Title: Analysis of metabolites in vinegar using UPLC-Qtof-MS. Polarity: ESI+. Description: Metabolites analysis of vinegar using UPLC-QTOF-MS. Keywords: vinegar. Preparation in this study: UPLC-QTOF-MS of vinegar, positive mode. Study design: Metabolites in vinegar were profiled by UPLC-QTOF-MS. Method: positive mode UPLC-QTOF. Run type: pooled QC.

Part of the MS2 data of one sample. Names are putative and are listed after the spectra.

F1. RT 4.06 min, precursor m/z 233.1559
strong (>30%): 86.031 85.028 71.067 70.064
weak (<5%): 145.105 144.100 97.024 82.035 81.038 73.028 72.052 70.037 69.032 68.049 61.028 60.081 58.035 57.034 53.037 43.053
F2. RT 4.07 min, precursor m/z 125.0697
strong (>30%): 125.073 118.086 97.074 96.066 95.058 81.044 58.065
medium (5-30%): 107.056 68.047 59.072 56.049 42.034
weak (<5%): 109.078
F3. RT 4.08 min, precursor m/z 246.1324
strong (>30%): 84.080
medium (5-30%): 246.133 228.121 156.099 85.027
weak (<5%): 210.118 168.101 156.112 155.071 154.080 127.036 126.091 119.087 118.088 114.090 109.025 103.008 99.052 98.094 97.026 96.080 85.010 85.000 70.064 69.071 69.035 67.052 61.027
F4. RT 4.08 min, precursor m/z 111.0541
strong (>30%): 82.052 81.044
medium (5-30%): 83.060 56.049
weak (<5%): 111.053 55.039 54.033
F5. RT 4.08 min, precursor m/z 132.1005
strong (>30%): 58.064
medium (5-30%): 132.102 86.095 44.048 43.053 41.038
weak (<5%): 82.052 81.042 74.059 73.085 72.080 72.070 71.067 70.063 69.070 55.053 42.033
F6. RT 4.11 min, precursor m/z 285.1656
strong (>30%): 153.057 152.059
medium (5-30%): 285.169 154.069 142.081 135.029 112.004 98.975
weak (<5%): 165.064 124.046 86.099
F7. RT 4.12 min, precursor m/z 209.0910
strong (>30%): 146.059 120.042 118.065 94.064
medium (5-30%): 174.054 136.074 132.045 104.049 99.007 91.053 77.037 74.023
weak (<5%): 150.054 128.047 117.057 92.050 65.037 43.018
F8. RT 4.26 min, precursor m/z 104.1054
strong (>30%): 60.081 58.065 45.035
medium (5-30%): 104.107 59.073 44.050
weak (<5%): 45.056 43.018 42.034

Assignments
F1 (233.1559): Unassigned.
F2 (125.0697): Likely formula C6H8N2O ([M+H]+, ion C6H9N2O+).
Annotated peaks: 97.074 = C5H9N2+; 95.058 = C5H7N2+; 81.044 = C4H5N2+; 68.047 = C4H6N+; 58.065 = C3H8N+; 56.049 = C3H6N+; 42.034 = C2H4N+
F3 (246.1324): Composition C11H20NO5+; not identified further.
Annotated peaks: 246.133 = precursor; 228.121 = C11H18NO4+; 156.099 = C8H14NO2+; 85.027 = C4H5O2+; 84.080 = C5H10N+
F4 (111.0541): Likely formula C5H6N2O ([M+H]+, ion C5H7N2O+).
Structure candidates for C5H6N2O [M+H]+, most likely first: 0.49 Imidazole-4-acetaldehyde, O=CCc1c[nH]cn1; 0.51 not listed
Annotated peaks: 111.053 = precursor; 83.060 = C4H7N2+; 81.044 = C4H5N2+; 56.049 = C3H6N+; 54.033 = C3H4N+
F5 (132.1005): Composition C6H14NO2+; not identified further. Likely class: Carboxylic acids and derivatives.
Structure candidates for C6H14NO2 [M]+, most likely first: 0.30 carboxymethyl-ethyl-dimethylazanium, CC[N+](C)(C)CC(=O)O; 0.70 not listed
Annotated peaks: 132.102 = precursor; 86.095 = C5H12N+; 58.064 = C3H8N+; 44.048 = C2H6N+; 43.053 = C3H7+; 41.038 = C3H5+
F6 (285.1656): No annotation.
F7 (209.0910): C10H12N2O3, seen as [M+H]+. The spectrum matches Kynurenine, Nc1ccccc1C(=O)CC(N)C(=O)O (MSI level 2).
Annotated peaks: 174.054 = C10H8NO2+; 150.054 = C8H8NO2+; 146.059 = C9H8NO+; 136.074 = C8H10NO+ from *CC(=O)c1ccccc1N; 132.045 = C8H6NO+; 128.047 = C9H6N+; 120.042 = C7H6NO+ from *C(=O)c1ccccc1N; 118.065 = C8H8N+; 104.049 = C7H6N+; 99.007 = C4H3O3+; 94.064 = C6H8N+ from *c1ccccc1N; 92.050 = C6H6N+ from *c1ccccc1N; 91.053 = C7H7+; 77.037 = C6H5+ phenyl; 74.023 = C2H4NO2+
F8 (104.1054): [M]+ of Choline (C5H14NO); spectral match. C[N+](C)(C)CCO.
Annotated peaks: 104.107 = precursor; 60.081 = C3H10N+ protonated trimethylamine; 58.065 = C3H8N+ dimethyliminium; 45.035 = C2H5O+; 44.050 = C2H6N+; 43.018 = C2H3O+; 42.034 = C2H4N+
